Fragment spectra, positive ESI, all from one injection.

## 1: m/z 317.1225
81.0336 Th / 17.9 "C5H5O+", 97.0285 Th / 13.5 "C5H5O2+", 153.0548 Th / 17.9 "C8H9O3+", 167.0703 Th / 34.7 "C9H11O3+", 170.0573 Th / 26.4 "C8H10O4+•", 178.0624 Th / 26.4 "C10H10O3+•", 181.0856 Th / 11.1 "C10H13O3+", 182.0573 Th / 29.5 "C9H10O4+•", 185.0807 Th / 49.5 "C9H13O4+", 194.0571 Th / 100.0 "C10H10O4+•",
197.0806 Th / 86.3 "C10H13O4+", 209.0806 Th / 72.9 "C11H13O4+", 221.0802 Th / 16.1 "C12H13O4+", 227.0914 Th / 24.4 "C11H15O5+", 235.0959 Th / 14.1 "C13H15O4+", 251.0915 Th / 19.4 "C13H15O5+", 263.0911 Th / 47.0 "C14H15O5+", 281.1010 Th / 19.8 "C14H17O6+"
Interpretation: C14H21O8+; most likely C14H20O8 as [M+H]+. No structure assigned. tR 1.9 min.

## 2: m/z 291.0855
123.0440 Th / 50.0 "C7H7O2+", 139.0389 Th / 100.0 "C7H7O3+", 147.0440 Th / 17.1 "C9H7O2+", 151.0392 Th / 3.3 "C8H7O3+", 161.0597 Th / 3.8 "C10H9O2+", 165.0548 Th / 17.2 "C9H9O3+", 179.0701 Th / 3.4 "C10H11O3+", 207.0650 Th / 8.5 "C11H11O4+", 291.0855 Th / 8.3 "C15H15O6+ (precursor)"
Interpretation: C15H14O6, seen as [M+H]+. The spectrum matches epicatechin, Oc1cc(O)c2c(c1)OC(c1ccc(O)c(O)c1)C(O)C2 (MSI level 2). Ambiguous: 3`,4,4`,5,7-Pentahydroxyflavan (Oc1cc(O)c2c(c1)OC(c1ccc(O)c(O)c1)CC2O) fits too. Compound class: Phenylpropanoids and polyketides / Flavonoids. tR 1.9 min.

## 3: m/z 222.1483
87.0441 Th / 31.5 "C4H7O2+", 136.1120 Th / 73.5 "C9H14N+", 222.1489 Th / 100.0 "C13H20NO2+ (precursor)"
Interpretation: Composition C13H20NO2+; not identified further. tR 2.0 min.

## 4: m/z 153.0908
67.0547 Th / 7.6 "C5H7+", 69.0339 Th / 5.1 "C4H5O+", 79.0544 Th / 14.9 "C6H7+", 81.0701 Th / 13.2 "C6H9+", 91.0541 Th / 5.4 "C7H7+", 93.0698 Th / 22.0 "C7H9+", 95.0127 Th / 5.7 "C5H3O2+", 95.0491 Th / 100.0 "C6H7O+", 107.0855 Th / 37.5 "C8H11+", 109.0648 Th / 10.2 "C7H9O+",
110.0361 Th / 24.9 "C6H6O2+•", 111.0438 Th / 11.6 "C6H7O2+", 111.0805 Th / 16.1 "C7H11O+", 125.0597 Th / 76.5 "C7H9O2+", 125.0959 Th / 8.8 "C8H13O+", 135.0804 Th / 22.5 "C9H11O+", 139.0388 Th / 6.7, 153.0909 Th / 30.6 "C9H13O2+ (precursor)"
Interpretation: Composition C9H13O2+; not identified further. tR 2.0 min.

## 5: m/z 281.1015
55.0184 Th / 11.1 "C3H3O+", 81.0336 Th / 97.8 "C5H5O+", 181.0863 Th / 15.7 "C10H13O3+", 191.0699 Th / 21.9 "C11H11O3+", 192.0781 Th / 10.8 "C11H12O3+•", 204.0779 Th / 24.7 "C12H12O3+•", 206.0571 Th / 11.8 "C11H10O4+•", 207.1010 Th / 11.8 "C12H15O3+", 209.0807 Th / 18.7 "C11H13O4+", 219.0655 Th / 13.0 "C12H11O4+",
220.0729 Th / 18.0 "C12H12O4+•", 221.0808 Th / 75.1 "C12H13O4+", 223.0951 Th / 20.6, 234.0894 Th / 12.8 "C13H14O4+•", 235.0961 Th / 26.0 "C13H15O4+", 251.0914 Th / 13.3 "C13H15O5+", 263.0914 Th / 100.0 "C14H15O5+", 281.1016 Th / 33.8 "C14H17O6+ (precursor)"
Interpretation: Composition C14H17O6+; not identified further. tR 2.0 min.

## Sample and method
Sample origin: Homo sapiens
Instrument: Q Exactive
Treatment: bacteriophage therapy with antibiotics
Time: day 24
Clinical group: Staphylococcus aureus device infection
Material: nasal cavity swab
Method: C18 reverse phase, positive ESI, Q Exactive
Extract: ethanol-water (1:1)
Data set: Bacteriophage
